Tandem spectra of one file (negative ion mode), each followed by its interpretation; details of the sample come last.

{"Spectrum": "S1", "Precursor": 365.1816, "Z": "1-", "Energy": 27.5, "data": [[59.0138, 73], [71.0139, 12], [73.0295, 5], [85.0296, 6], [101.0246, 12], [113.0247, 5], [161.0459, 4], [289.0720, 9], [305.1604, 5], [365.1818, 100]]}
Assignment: C16H29O9-; most likely C16H30O9 as [M-H]-. No structure assigned. Likely class: Fatty Acyls.
Peaks: 59.0138 = C2H3O2-; 71.0139 = C3H3O2-; 73.0295 = C3H5O2-; 85.0296 = C4H5O2-; 101.0246 = C4H5O3-; 113.0247 = C5H5O3-; 161.0459 = C6H9O5-; 305.1604 = C14H25O7-; 365.1818 = C16H29O9- precursor

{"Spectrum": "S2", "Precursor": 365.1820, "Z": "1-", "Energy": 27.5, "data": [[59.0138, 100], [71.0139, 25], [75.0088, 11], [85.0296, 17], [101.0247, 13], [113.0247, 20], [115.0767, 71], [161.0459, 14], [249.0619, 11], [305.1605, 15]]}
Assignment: Ion formula C16H29O9-; adduct and structure open.
Peaks: 59.0138 = C2H3O2-; 71.0139 = C3H3O2-; 75.0088 = C2H3O3-; 85.0296 = C4H5O2-; 101.0247 = C4H5O3-; 113.0247 = C5H5O3-; 115.0767 = C6H11O2-; 161.0459 = C6H9O5-; 249.0619 = C9H13O8-; 305.1605 = C14H25O7-

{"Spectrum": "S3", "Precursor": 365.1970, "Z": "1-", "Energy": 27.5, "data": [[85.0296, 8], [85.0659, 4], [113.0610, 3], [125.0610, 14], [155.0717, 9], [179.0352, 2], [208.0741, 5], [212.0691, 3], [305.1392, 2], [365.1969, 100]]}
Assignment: C20H29O6-; most likely C20H30O6 as [M-H]-. No structure assigned.
Peaks: 85.0296 = C4H5O2-; 85.0659 = C5H9O-; 113.0610 = C6H9O2-; 125.0610 = C7H9O2-; 155.0717 = C8H11O3-; 179.0352 = C9H7O4-; 208.0741 = C11H12O4-•; 212.0691 = C10H12O5-•; 305.1392 = C17H21O5-; 365.1969 = C20H29O6- precursor

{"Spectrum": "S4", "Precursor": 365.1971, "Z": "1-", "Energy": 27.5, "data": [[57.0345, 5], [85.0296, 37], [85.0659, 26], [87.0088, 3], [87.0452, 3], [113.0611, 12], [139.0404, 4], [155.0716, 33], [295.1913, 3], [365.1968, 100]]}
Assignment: C20H29O6-; most likely C20H30O6 as [M-H]-. No structure assigned.
Peaks: 57.0345 = C3H5O-; 85.0296 = C4H5O2-; 85.0659 = C5H9O-; 87.0088 = C3H3O3-; 87.0452 = C4H7O2-; 113.0611 = C6H9O2-; 139.0404 = C7H7O3-; 155.0716 = C8H11O3-; 295.1913 = C17H27O4-; 365.1968 = C20H29O6- precursor

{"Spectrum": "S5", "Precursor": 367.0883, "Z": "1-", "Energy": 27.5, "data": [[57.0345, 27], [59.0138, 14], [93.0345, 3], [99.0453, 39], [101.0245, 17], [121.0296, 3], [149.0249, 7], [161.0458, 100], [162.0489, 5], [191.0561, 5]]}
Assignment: Ion formula C13H19O12-; adduct and structure open.
Peaks: 57.0345 = C3H5O-; 59.0138 = C2H3O2-; 99.0453 = C5H7O2-; 101.0245 = C4H5O3-; 149.0249 = C8H5O3-; 161.0458 = C6H9O5-; 191.0561 = C7H11O6-

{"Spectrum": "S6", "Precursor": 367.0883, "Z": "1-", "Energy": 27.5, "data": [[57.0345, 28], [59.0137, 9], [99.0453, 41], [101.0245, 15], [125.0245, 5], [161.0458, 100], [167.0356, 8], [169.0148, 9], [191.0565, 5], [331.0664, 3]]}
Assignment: C13H19O12-; most likely C13H20O12 as [M-H]-. No structure assigned.
Peaks: 57.0345 = C3H5O-; 59.0137 = C2H3O2-; 99.0453 = C5H7O2-; 101.0245 = C4H5O3-; 125.0245 = C6H5O3-; 161.0458 = C6H9O5-; 167.0356 = C8H7O4-; 169.0148 = C7H5O5-; 191.0565 = C7H11O6-

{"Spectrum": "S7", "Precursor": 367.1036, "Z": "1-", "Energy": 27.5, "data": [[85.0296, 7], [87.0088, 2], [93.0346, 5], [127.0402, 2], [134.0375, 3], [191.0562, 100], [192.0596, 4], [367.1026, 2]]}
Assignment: 3-O-Feruloylquinic acid, C17H20O9, [M-H]-, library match (level 2). SMILES COc1cc(C=CC(=O)OC2CC(O)(C(=O)O)CC(O)C2O)ccc1O The spectrum does not separate it from 4-Feruloylquinic acid (COc1cc(C=CC(=O)OC2C(O)CC(O)(C(=O)O)CC2O)ccc1O). Belongs to Organic oxygen compounds > Organooxygen compounds.
Peaks: 85.0296 = C4H5O2-; 87.0088 = C3H3O3-; 93.0346 = C6H5O-; 127.0402 = C6H7O3-; 191.0562 = C7H11O6-; 367.1026 = C17H19O9- precursor

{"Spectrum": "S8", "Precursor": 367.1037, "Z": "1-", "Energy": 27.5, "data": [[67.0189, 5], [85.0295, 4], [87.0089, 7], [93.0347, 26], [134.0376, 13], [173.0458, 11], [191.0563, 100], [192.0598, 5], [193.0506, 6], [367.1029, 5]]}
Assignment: Neutral formula C17H20O9 ([M-H]-); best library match 3-O-Feruloylquinic acid, SMILES COc1cc(C=CC(=O)OC2CC(O)(C(=O)O)CC(O)C2O)ccc1O. Belongs to Organooxygen compounds.
Peaks: 67.0189 = C4H3O-; 85.0295 = C4H5O2-; 87.0089 = C3H3O3-; 93.0347 = C6H5O-; 134.0376 = C8H6O2-•; 173.0458 = C7H9O5- (*C1CC(O)(C(=O)O)CC(O)C1O); 191.0563 = C7H11O6- quinate; 193.0506 = C10H9O4- (*OC(=O)C=Cc1ccc(O)c(OC)c1); 367.1029 = C17H19O9- precursor

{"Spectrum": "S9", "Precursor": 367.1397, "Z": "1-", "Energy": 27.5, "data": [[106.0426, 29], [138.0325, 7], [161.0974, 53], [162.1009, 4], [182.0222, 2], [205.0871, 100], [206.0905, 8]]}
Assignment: C18H23O8-; most likely C18H24O8 as [M-H]-. No structure assigned.
Chance of each structure for C18H24O8 [M-H]-: 4-Hydroxy-3-prenylbenzoic acid glucoside, CC(C)=CCc1cc(C(=O)O)ccc1OC1OC(CO)C(O)C(O)C1O: 12%; not listed: 88%
Peaks: 106.0426 = C7H6O-•; 161.0974 = C11H13O-; 205.0871 = C12H13O3-

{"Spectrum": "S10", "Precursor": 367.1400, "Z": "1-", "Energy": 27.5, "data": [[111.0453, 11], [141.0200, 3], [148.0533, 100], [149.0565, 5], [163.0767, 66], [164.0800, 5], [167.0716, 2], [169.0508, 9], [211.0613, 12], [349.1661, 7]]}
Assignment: C18H23O8-; most likely C18H24O8 as [M-H]-. No structure assigned.
Peaks: 111.0453 = C6H7O2-; 148.0533 = C9H8O2-•; 163.0767 = C10H11O2-; 169.0508 = C8H9O4-; 211.0613 = C10H11O5-

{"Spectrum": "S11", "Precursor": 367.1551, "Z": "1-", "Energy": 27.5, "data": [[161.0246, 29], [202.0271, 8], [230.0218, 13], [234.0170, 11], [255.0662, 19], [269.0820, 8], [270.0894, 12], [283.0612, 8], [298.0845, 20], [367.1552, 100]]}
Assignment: Ion formula C22H23O5-; adduct and structure open.
Peaks: 161.0246 = C9H5O3-; 202.0271 = C11H6O4-•; 255.0662 = C15H11O4-; 269.0820 = C16H13O4-; 270.0894 = C16H14O4-•; 283.0612 = C16H11O5-; 298.0845 = C17H14O5-•; 367.1552 = C22H23O5- precursor

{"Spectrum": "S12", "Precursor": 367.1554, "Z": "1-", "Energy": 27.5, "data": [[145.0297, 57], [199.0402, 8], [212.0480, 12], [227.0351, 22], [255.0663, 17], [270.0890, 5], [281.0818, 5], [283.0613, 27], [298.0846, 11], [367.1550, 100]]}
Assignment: Ion formula probably C22H23O5-.
Peaks: 145.0297 = C9H5O2-; 199.0402 = C12H7O3-; 212.0480 = C13H8O3-•; 227.0351 = C13H7O4-; 255.0663 = C15H11O4-; 281.0818 = C17H13O4-; 283.0613 = C16H11O5-; 298.0846 = C17H14O5-•; 367.1550 = C22H23O5- precursor

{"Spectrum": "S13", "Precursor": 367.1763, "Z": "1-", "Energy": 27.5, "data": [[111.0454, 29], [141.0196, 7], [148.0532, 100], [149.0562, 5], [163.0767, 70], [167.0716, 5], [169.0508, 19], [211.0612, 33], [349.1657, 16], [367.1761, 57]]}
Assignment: Ion formula probably C19H27O7-.
Peaks: 111.0454 = C6H7O2-; 141.0196 = C6H5O4-; 148.0532 = C9H8O2-•; 163.0767 = C10H11O2-; 167.0716 = C9H11O3-; 169.0508 = C8H9O4-; 211.0612 = C10H11O5-; 349.1657 = C19H25O6-; 367.1761 = C19H27O7- precursor

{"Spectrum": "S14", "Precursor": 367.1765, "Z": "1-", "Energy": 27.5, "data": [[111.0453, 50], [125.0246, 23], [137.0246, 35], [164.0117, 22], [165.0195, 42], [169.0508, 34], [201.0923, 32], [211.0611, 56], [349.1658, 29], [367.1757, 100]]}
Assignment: Ion formula probably C19H27O7-.
Peaks: 111.0453 = C6H7O2-; 125.0246 = C6H5O3-; 137.0246 = C7H5O3-; 165.0195 = C8H5O4-; 169.0508 = C8H9O4-; 201.0923 = C13H13O2-; 211.0611 = C10H11O5-; 349.1658 = C19H25O6-; 367.1757 = C19H27O7- precursor

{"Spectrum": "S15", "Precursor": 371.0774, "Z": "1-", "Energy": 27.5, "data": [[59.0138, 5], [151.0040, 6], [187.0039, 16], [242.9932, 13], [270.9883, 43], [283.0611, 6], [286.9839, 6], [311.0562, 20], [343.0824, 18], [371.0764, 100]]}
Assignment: Ion formula C19H15O8-; adduct and structure open.
Peaks: 59.0138 = C2H3O2-; 283.0611 = C16H11O5-; 311.0562 = C17H11O6-; 343.0824 = C18H15O7-; 371.0764 = C19H15O8- precursor

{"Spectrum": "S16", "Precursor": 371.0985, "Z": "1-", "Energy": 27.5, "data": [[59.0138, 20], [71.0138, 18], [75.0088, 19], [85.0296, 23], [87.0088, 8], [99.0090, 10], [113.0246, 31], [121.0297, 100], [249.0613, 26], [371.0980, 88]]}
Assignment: Level 2: 6-(3-benzoyloxy-2-hydroxypropoxy)-3,4,5-trihydroxyoxane-2-carboxylic acid | C16H20O10 | [M-H]- | C1(OCC(O)COC(=O)c2ccccc2)OC(C(=O)O)C(O)C(O)C1O No standard was run, so an isomer is possible.
Peaks: 59.0138 = C2H3O2-; 71.0138 = C3H3O2-; 75.0088 = C2H3O3-; 85.0296 = C4H5O2-; 87.0088 = C3H3O3-; 99.0090 = C4H3O3-; 113.0246 = C5H5O3-; 121.0297 = C7H5O2-; 249.0613 = C9H13O8-; 371.0980 = C16H19O10- precursor

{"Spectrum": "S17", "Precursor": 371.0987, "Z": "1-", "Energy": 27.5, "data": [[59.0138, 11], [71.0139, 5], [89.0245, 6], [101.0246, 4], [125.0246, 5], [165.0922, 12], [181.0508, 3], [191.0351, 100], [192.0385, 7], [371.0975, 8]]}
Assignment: C16H19O10-; most likely C16H20O10 as [M-H]-. No structure assigned.
Chance of each structure for C16H20O10 [M-H]-: CC1C(=O)c2c(O)cc(O)cc2OC1OC1OC(CO)C(O)C(O)C1O: 10%; not listed: 90%
Peaks: 59.0138 = C2H3O2-; 71.0139 = C3H3O2-; 89.0245 = C3H5O3-; 101.0246 = C4H5O3-; 125.0246 = C6H5O3-; 165.0922 = C10H13O2-; 191.0351 = C10H7O4-; 371.0975 = C16H19O10- precursor

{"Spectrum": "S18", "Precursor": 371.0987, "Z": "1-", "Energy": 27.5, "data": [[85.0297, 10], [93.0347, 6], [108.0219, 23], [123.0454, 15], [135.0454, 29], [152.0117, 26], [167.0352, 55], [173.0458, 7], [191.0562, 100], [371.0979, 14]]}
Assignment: C16H19O10-; most likely C16H20O10 as [M-H]-. No structure assigned.
Peaks: 85.0297 = C4H5O2-; 93.0347 = C6H5O-; 108.0219 = C6H4O2-•; 123.0454 = C7H7O2-; 135.0454 = C8H7O2-; 152.0117 = C7H4O4-•; 167.0352 = C8H7O4-; 173.0458 = C7H9O5-; 191.0562 = C7H11O6-; 371.0979 = C16H19O10- precursor

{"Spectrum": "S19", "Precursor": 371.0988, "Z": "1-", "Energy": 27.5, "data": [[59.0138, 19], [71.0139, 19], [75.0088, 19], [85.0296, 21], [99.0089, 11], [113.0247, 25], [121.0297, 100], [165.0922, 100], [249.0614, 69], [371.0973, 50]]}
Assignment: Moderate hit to 6-(3-benzoyloxy-2-hydroxypropoxy)-3,4,5-trihydroxyoxane-2-carboxylic acid, O=C(OCC(O)COC1OC(C(=O)O)C(O)C(O)C1O)c1ccccc1; C16H20O10 as [M-H]-. The formula is firmer than the structure.
Peaks: 59.0138 = C2H3O2-; 71.0139 = C3H3O2-; 75.0088 = C2H3O3-; 85.0296 = C4H5O2-; 99.0089 = C4H3O3-; 113.0247 = C5H5O3-; 121.0297 = C7H5O2-; 249.0614 = C9H13O8-; 371.0973 = C16H19O10- precursor

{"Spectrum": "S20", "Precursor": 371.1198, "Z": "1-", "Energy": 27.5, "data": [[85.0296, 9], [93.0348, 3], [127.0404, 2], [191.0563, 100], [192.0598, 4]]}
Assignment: C13H23O12-; most likely C13H24O12 as [M-H]-. No structure assigned. Likely class: Organooxygen compounds.
Peaks: 85.0296 = C4H5O2-; 191.0563 = C7H11O6-

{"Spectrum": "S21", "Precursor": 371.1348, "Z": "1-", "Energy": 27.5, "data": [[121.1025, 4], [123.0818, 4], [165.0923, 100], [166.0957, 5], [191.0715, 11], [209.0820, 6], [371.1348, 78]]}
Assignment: C17H23O9-; most likely C17H24O9 as [M-H]-. No structure assigned.
Peaks: 165.0923 = C10H13O2-; 191.0715 = C11H11O3-; 209.0820 = C11H13O4-; 371.1348 = C17H23O9- precursor

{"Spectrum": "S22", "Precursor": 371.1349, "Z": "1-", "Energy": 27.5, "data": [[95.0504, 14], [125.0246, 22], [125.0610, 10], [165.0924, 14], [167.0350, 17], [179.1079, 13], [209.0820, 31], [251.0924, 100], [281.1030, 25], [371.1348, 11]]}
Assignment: C17H23O9-; most likely C17H24O9 as [M-H]-. No structure assigned. Likely class: Organooxygen compounds.
Peaks: 95.0504 = C6H7O-; 125.0246 = C6H5O3-; 125.0610 = C7H9O2-; 165.0924 = C10H13O2-; 167.0350 = C8H7O4-; 179.1079 = C11H15O2-; 209.0820 = C11H13O4-; 251.0924 = C13H15O5-; 281.1030 = C14H17O6-; 371.1348 = C17H23O9- precursor

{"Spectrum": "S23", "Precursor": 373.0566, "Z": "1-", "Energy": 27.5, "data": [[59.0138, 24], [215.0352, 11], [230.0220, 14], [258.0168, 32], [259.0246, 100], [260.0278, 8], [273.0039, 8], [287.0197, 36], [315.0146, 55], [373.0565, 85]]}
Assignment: C18H13O9-; most likely C18H14O9 as [M-H]-. No structure assigned.
Peaks: 59.0138 = C2H3O2-; 215.0352 = C12H7O4-; 259.0246 = C13H7O6-; 373.0565 = C18H13O9- precursor

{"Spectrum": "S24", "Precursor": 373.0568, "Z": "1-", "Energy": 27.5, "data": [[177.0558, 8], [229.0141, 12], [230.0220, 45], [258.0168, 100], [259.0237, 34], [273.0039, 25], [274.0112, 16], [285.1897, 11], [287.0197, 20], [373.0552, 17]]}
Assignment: C18H13O9-; most likely C18H14O9 as [M-H]-. No structure assigned.
Peaks: 177.0558 = C10H9O3-; 373.0552 = C18H13O9- precursor

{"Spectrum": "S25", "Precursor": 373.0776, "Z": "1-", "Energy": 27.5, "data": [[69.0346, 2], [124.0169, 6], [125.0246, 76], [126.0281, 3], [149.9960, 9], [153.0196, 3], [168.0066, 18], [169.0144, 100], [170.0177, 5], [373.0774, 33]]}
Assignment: C15H17O11-; most likely C15H18O11 as [M-H]-. No structure assigned.
Peaks: 125.0246 = C6H5O3-; 168.0066 = C7H4O5-•; 169.0144 = C7H5O5-; 373.0774 = C15H17O11- precursor

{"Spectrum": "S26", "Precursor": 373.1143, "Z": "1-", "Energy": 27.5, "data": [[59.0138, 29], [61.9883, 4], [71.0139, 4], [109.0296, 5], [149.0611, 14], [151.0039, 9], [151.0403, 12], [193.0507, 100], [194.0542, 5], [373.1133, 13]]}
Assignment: C16H21O10-; most likely C16H22O10 as [M-H]-. No structure assigned.
Peaks: 59.0138 = C2H3O2-; 71.0139 = C3H3O2-; 109.0296 = C6H5O2-; 149.0611 = C9H9O2-; 151.0403 = C8H7O3-; 193.0507 = C10H9O4-; 373.1133 = C16H21O10- precursor

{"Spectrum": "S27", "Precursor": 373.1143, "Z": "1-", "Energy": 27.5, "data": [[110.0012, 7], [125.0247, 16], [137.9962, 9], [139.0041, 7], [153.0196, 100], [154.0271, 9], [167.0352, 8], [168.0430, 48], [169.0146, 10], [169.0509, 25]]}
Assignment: C16H21O10-; most likely C16H22O10 as [M-H]-. No structure assigned. Likely class: Organooxygen compounds.
Peaks: 125.0247 = C6H5O3-; 153.0196 = C7H5O4-; 167.0352 = C8H7O4-; 168.0430 = C8H8O4-•; 169.0146 = C7H5O5-; 169.0509 = C8H9O4-

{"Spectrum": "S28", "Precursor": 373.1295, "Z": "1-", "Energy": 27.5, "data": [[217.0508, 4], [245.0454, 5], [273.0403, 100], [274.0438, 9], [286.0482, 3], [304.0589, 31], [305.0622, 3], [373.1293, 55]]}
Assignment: Ion formula probably C20H21O7-.
Peaks: 245.0454 = C13H9O5-; 273.0403 = C14H9O6-; 304.0589 = C15H12O7-•; 373.1293 = C20H21O7- precursor

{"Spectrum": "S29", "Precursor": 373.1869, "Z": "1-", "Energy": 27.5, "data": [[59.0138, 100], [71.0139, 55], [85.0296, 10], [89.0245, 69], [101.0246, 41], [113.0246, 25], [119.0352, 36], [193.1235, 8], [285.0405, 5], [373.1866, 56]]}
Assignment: C18H30O8, seen as [M-H]-. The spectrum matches 2-[2-[(Z)-pent-2-enyl]-3-[3,4,5-trihydroxy-6-(hydroxymethyl)oxan-2-yl]oxycyclopentyl]acetic acid, CCC=CCC1C(CC(=O)O)CCC1OC1OC(CO)C(O)C(O)C1O (MSI level 2). No standard was run, so an isomer is possible. Class: Fatty Acyls.
Peaks: 59.0138 = C2H3O2-; 71.0139 = C3H3O2-; 85.0296 = C4H5O2-; 89.0245 = C3H5O3-; 101.0246 = C4H5O3-; 113.0246 = C5H5O3-; 119.0352 = C4H7O4-; 193.1235 = C12H17O2-; 373.1866 = C18H29O8- precursor

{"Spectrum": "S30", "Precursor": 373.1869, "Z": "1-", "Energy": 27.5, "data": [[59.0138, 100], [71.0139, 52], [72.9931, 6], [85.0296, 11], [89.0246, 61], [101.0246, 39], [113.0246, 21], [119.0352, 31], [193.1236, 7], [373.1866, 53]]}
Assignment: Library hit: 2-[2-[(Z)-pent-2-enyl]-3-[3,4,5-trihydroxy-6-(hydroxymethyl)oxan-2-yl]oxycyclopentyl]acetic acid; C18H30O8; [M-H]-; CCC=CCC1C(CC(=O)O)CCC1OC1OC(CO)C(O)C(O)C1O. Stereochemistry is not determined.
Peaks: 59.0138 = C2H3O2-; 71.0139 = C3H3O2-; 72.9931 = C2HO3-; 85.0296 = C4H5O2-; 89.0246 = C3H5O3-; 101.0246 = C4H5O3-; 113.0246 = C5H5O3-; 119.0352 = C4H7O4-; 193.1236 = C12H17O2-; 373.1866 = C18H29O8- precursor

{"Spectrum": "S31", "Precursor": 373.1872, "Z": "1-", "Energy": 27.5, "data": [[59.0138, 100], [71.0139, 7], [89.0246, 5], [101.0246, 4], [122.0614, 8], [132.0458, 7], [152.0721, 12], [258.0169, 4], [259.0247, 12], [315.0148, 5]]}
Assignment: C18H29O8-; most likely C18H30O8 as [M-H]-. No structure assigned.
Peaks: 59.0138 = C2H3O2-; 71.0139 = C3H3O2-; 89.0246 = C3H5O3-; 101.0246 = C4H5O3-

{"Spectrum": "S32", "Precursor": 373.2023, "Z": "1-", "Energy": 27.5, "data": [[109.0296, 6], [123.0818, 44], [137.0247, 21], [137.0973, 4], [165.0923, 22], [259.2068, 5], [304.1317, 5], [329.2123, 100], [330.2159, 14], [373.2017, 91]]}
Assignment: Ion formula C22H29O5-; adduct and structure open.
Peaks: 109.0296 = C6H5O2-; 123.0818 = C8H11O-; 137.0247 = C7H5O3-; 137.0973 = C9H13O-; 165.0923 = C10H13O2-; 259.2068 = C18H27O-; 329.2123 = C21H29O3-; 373.2017 = C22H29O5- precursor

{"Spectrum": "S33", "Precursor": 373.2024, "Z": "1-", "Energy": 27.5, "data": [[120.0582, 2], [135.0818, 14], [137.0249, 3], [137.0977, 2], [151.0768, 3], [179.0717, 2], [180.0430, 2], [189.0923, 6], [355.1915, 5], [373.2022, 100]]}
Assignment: Ion formula C22H29O5-; adduct and structure open.
Peaks: 120.0582 = C8H8O-•; 135.0818 = C9H11O-; 137.0249 = C7H5O3-; 137.0977 = C9H13O-; 151.0768 = C9H11O2-; 179.0717 = C10H11O3-; 180.0430 = C9H8O4-•; 189.0923 = C12H13O2-; 355.1915 = C22H27O4-; 373.2022 = C22H29O5- precursor

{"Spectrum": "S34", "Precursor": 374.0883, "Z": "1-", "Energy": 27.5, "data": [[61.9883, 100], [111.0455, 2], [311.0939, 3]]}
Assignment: Ion formula probably C18H16NO8-.

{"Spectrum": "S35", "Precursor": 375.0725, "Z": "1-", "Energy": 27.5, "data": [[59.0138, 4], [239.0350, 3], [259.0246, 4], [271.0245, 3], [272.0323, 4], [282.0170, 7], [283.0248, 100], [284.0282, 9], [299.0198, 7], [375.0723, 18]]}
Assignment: C18H15O9-; most likely C18H16O9 as [M-H]-. No structure assigned.

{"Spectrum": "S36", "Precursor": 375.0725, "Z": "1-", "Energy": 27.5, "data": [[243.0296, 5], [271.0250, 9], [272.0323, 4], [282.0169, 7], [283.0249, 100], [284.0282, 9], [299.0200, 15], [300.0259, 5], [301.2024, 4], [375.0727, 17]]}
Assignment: C18H15O9-; most likely C18H16O9 as [M-H]-. No structure assigned.
Peaks: 243.0296 = C13H7O5-; 375.0727 = C18H15O9- precursor

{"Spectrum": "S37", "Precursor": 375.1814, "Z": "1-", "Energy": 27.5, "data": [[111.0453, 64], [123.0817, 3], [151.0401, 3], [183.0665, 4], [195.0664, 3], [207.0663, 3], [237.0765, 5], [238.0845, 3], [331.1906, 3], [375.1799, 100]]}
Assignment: Ion formula C21H27O6-; adduct and structure open.
Peaks: 111.0453 = C6H7O2-; 123.0817 = C8H11O-; 151.0401 = C8H7O3-; 183.0665 = C9H11O4-; 195.0664 = C10H11O4-; 207.0663 = C11H11O4-; 237.0765 = C12H13O5-; 331.1906 = C20H27O4-; 375.1799 = C21H27O6- precursor

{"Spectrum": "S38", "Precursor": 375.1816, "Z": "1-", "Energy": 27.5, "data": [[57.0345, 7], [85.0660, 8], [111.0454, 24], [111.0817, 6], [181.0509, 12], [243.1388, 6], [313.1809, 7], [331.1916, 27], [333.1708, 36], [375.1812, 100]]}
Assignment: Ion formula C21H27O6-; adduct and structure open.
Peaks: 57.0345 = C3H5O-; 85.0660 = C5H9O-; 111.0454 = C6H7O2-; 111.0817 = C7H11O-; 181.0509 = C9H9O4-; 243.1388 = C16H19O2-; 313.1809 = C20H25O3-; 331.1916 = C20H27O4-; 333.1708 = C19H25O5-; 375.1812 = C21H27O6- precursor

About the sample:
Species named by the depositors: Hypericum longistylum
Mass spectrometer: Q Exactive
Study: Reference metabolome of Hypericum longistylum, several tissues, redundant spectra removed
